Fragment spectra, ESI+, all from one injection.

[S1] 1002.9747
591.5710|2
619.6011|63 "C41H79O3+"
645.6186|2
647.6315|42 "C43H83O3+"
659.5974|2
661.6107|3
673.6472|16 "C45H85O3+"
675.6631|87 "C45H87O3+"
687.6251|8
701.6782|2
715.6556|14
985.9458|20 "C65H125O5+ (NH3 lost)"
1002.9758|100 "C65H128NO5+ precursor"
-> Ion C65H128NO5+, likely [M+NH4]+ of C65H124O5; structure open. It comes off at 12.4 min.

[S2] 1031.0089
184.0732|1
619.6006|15 "C41H79O3+"
645.6113|1
647.6304|64 "C43H83O3+"
661.6089|3
673.6461|19 "C45H85O3+"
675.6631|11 "C45H87O3+"
687.6288|2
689.6412|4 "C45H85O4+"
701.6776|12 "C47H89O3+"
703.6934|67 "C47H91O3+"
715.6569|12
743.6855|3
1013.9795|17 "C67H129O5+ (NH3 lost)"
1031.0056|100 "C67H132NO5+ precursor"
-> Ion C67H132NO5+, likely [M+NH4]+ of C67H128O5; structure open. Likely class: Glycerolipids. It comes off at 12.8 min.

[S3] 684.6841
85.1032|1
88.1108|1
102.1285|2
183.1723|1
369.3322|20
383.3106|2
383.3327|1
396.1152|1
397.3685|39
411.3524|3
425.4002|6
439.3787|8
467.3940|4
467.4111|17
495.4391|4
495.4502|1
517.3444|2
523.4606|3
580.5402|5
649.5933|1
649.6472|100 "C43H85O3+ (H2O + NH3 lost)"
649.7064|2
649.7372|1
653.0366|1
667.6583|57 "C43H87O4+ (NH3 lost)"
684.6760|5
-> The ion is C43H90NO4+. This ion alone may not settle the call. It comes off at 9.9 min.

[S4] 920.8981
563.5312|1
591.5693|94 "C39H75O3+"
593.5847|78 "C39H77O3+"
619.6011|59 "C41H79O3+"
621.6171|5 "C41H81O3+"
633.5831|12
647.6318|5 "C43H83O3+"
661.6138|19
903.8730|18 "C59H115O5+ (NH3 lost)"
920.8987|100 "C59H118NO5+ precursor"
-> Ion C59H118NO5+, likely [M+NH4]+ of C59H114O5; structure open. It comes off at 11.7 min.

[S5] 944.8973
589.5532|2
591.5697|1
617.5848|72 "C41H77O3+"
619.6002|46 "C41H79O3+"
645.6124|2
647.6278|1
657.5806|13
659.5942|5 "C43H79O4+"
671.6332|1
927.8715|19 "C61H115O5+ (NH3 lost)"
944.8957|100 "C61H118NO5+ precursor"
-> Ion C61H118NO5+, likely [M+NH4]+ of C61H114O5; structure open. Likely class: Glycerolipids. It comes off at 11.5 min.

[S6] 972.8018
203.1791|1 "C15H23+"
269.2260|1 "C20H29+"
287.2368|1 "C20H31O+"
293.2256|1
311.2379|1 "C22H31O+"
341.3052|4 "C21H41O3+"
385.2723|1
627.5336|19 "C41H71O4+"
651.5330|14 "C43H71O4+"
671.5018|6 "C45H67O4+"
955.7705|5 "C63H103O6+ (NH3 lost)"
969.6873|1
972.7978|100 "C63H106NO6+ precursor"
-> Level 3: TG 60:10 | C63H102O6 | [M+NH4]+. It comes off at 10.3 min.

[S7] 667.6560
71.0855|1
83.0860|2
125.1465|1
153.1008|2
341.2990|5
369.3360|39 "C23H45O3+"
383.3314|4
397.3645|54
425.3839|4
425.4012|6 "C27H53O3+"
552.4966|20
649.6487|100 "C43H85O3+ (H2O lost)"
650.5786|5
667.6640|30 "C43H87O4+ precursor"
-> The ion is C43H87O4+. Likely class: Glycerolipids. It comes off at 9.9 min.

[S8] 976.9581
591.5693|9 "C39H75O3+"
619.6011|92 "C41H79O3+"
621.6166|3
647.6321|68 "C43H83O3+"
649.6480|87 "C43H85O3+"
661.6086|14
675.6631|3
689.6414|22
717.6769|2
959.9305|20 "C63H123O5+ (NH3 lost)"
976.9603|100 "C63H126NO5+ precursor"
-> Ion formula probably C63H126NO5+. It comes off at 12.4 min.

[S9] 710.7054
349.3460|2 "C24H45O+"
367.3206|1 "C23H43O3+"
369.3353|8
395.3520|12
423.3823|43
451.4127|1
675.6619|100 "C45H87O3+ (H2O + NH3 lost)"
693.6725|58
710.7000|19 "C45H92NO4+ precursor"
-> Tentative: DG O-42:1 (C45H88O4, [M+NH4]+). Compound class: ether diacylglycerol. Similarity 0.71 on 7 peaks. It comes off at 9.9 min.

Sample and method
Species: Mus musculus
Study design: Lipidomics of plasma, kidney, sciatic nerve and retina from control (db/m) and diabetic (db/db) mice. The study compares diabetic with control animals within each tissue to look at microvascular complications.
Run details: material: retina; health: diabetic; genotype: db/db; enos background: +/+
Project: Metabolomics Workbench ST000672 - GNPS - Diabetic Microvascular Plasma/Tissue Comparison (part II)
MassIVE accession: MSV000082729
